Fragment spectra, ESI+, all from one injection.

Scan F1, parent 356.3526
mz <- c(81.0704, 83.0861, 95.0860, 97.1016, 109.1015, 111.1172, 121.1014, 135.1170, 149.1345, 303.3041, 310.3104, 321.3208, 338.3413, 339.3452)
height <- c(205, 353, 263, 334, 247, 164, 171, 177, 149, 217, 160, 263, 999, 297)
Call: Ion formula C22H46NO2+; adduct and structure open. Confidence 1.00. Eluted at 5.7 min.
Peaks:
  81.0704 C6H9+
  83.0861 C6H11+
  95.0860 C7H11+
  97.1016 C7H13+
  109.1015 C8H13+
  111.1172 C8H15+
  121.1014 C9H13+
  135.1170 C10H15+
  310.3104 C20H40NO+
  338.3413 C22H44NO+

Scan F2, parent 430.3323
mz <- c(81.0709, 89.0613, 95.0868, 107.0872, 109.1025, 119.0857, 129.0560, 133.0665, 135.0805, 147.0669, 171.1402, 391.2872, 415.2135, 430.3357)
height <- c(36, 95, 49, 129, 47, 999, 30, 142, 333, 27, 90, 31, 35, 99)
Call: Ion formula C27H44NO3+; adduct and structure open. Confidence 1.00. Eluted at 5.7 min.
Peaks:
  95.0868 C7H11+
  119.0857 C9H11+
  135.0805 C9H11O+
  430.3357 C27H44NO3+ (precursor)

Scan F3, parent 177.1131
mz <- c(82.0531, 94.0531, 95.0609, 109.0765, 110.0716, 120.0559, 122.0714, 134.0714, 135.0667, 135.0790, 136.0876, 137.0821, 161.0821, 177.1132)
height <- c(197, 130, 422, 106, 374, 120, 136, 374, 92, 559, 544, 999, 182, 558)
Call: Ion formula C9H13N4+; adduct and structure open. Confidence 0.99. Eluted at 7.6 min.
Peaks:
  94.0531 C5H6N2+•
  95.0609 C5H7N2+
  109.0765 C6H9N2+
  110.0716 C5H8N3+
  120.0559 C6H6N3+
  122.0714 C6H8N3+
  134.0714 C7H8N3+
  135.0667 C6H7N4+
  135.0790 C7H9N3+•
  136.0876 C7H10N3+
  137.0821 C6H9N4+
  161.0821 C8H9N4+
  177.1132 C9H13N4+ (precursor)

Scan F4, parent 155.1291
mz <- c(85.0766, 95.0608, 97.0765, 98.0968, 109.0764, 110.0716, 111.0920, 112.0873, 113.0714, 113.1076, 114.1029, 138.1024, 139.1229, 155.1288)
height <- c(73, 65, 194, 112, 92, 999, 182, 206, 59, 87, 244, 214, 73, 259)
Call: C7H15N4+; most likely C7H14N4 as [M+H]+. No structure assigned. Confidence 0.70. Eluted at 7.7 min.
Peaks:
  85.0766 C4H9N2+
  95.0608 C5H7N2+
  97.0765 C5H9N2+
  98.0968 C6H12N+
  109.0764 C6H9N2+
  110.0716 C5H8N3+
  111.0920 C6H11N2+
  112.0873 C5H10N3+
  113.1076 C6H13N2+
  114.1029 C5H12N3+
  138.1024 C7H12N3+
  155.1288 C7H15N4+ (precursor)

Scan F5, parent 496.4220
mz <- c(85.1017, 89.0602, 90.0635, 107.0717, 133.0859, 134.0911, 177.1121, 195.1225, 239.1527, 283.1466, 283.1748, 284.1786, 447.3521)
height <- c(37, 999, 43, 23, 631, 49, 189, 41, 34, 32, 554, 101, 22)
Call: C26H58NO7+; most likely C26H54O7 as [M+NH4]+. No structure assigned. Confidence 0.91. Eluted at 5.7 min.
Possible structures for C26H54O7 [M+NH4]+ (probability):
  3,6,9,12,15,18-Hexaoxadotriacontan-1-ol, CCCCCCCCCCCCCCOCCOCCOCCOCCOCCOCCO 30%
  CCCCCCCCCCCCC(C)OCCOCCOCCOCCOCCOCCO (in silico) 7%
  other 63%
Peaks:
  195.1225 C8H19O5+
  283.1748 C12H27O7+

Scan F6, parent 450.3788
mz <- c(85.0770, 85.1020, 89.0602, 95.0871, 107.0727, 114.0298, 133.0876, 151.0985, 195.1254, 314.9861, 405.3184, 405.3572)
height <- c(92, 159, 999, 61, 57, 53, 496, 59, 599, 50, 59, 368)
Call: Ion formula C24H52NO6+; adduct and structure open. Confidence 0.99. Eluted at 6.0 min.
Peaks:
  85.1020 C6H13+
  195.1254 C11H17NO2+•
  405.3572 C23H49O5+

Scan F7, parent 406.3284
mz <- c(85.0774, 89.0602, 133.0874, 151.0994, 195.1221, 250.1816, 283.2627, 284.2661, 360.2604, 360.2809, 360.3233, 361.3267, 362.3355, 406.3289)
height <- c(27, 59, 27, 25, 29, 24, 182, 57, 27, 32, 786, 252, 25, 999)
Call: C23H45NNaO3+; most likely C23H45NO3 as [M+Na]+. No structure assigned. Another ion of the same compound would help confirm this. Confidence 0.90. Eluted at 5.8 min.
Peaks:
  360.3233 C22H43NNaO+
  406.3289 C23H45NNaO3+ (precursor)

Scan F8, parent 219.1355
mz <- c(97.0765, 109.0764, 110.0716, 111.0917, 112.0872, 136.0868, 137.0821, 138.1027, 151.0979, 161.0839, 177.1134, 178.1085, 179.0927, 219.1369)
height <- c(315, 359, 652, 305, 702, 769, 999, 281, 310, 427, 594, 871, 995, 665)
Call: Ion formula C10H15N6+; adduct and structure open. Confidence 0.97. Eluted at 6.4 min.
Peaks:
  97.0765 C5H9N2+
  109.0764 C6H9N2+
  110.0716 C5H8N3+
  111.0917 C6H11N2+
  112.0872 C5H10N3+
  136.0868 C7H10N3+
  137.0821 C6H9N4+
  138.1027 C7H12N3+
  151.0979 C7H11N4+
  178.1085 C8H12N5+
  219.1369 C10H15N6+ (precursor)

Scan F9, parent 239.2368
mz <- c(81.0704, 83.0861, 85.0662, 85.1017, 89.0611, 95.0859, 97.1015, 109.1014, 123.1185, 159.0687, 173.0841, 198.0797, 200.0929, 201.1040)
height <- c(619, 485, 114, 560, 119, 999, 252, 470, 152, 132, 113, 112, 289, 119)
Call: Ion formula C16H31O+; adduct and structure open. Confidence 1.00. Eluted at 5.8 min.
Peaks:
  81.0704 C6H9+
  83.0861 C6H11+
  85.1017 C6H13+
  95.0859 C7H11+
  97.1015 C7H13+
  109.1014 C8H13+

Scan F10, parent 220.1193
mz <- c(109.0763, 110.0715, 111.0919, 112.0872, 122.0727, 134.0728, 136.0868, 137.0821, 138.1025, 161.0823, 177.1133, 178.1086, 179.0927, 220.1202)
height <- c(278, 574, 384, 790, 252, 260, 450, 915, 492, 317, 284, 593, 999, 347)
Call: Ion formula probably C10H14N5O+. Confidence 0.69. Eluted at 6.3 min.
Peaks:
  109.0763 C6H9N2+
  110.0715 C5H8N3+
  111.0919 C6H11N2+
  112.0872 C5H10N3+
  136.0868 C7H10N3+
  137.0821 C6H9N4+
  138.1025 C7H12N3+
  161.0823 C8H9N4+
  178.1086 C8H12N5+
  179.0927 C8H11N4O+
  220.1202 C10H14N5O+ (precursor)

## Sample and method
Organism or sample type: Homo sapiens
Acquired on: Q Exactive
Study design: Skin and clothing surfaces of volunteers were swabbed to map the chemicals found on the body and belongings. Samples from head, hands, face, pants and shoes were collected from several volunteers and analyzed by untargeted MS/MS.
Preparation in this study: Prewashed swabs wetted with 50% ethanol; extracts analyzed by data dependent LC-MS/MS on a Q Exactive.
Extract: 50% ethanol swab
Material: skin and surface swab
Title: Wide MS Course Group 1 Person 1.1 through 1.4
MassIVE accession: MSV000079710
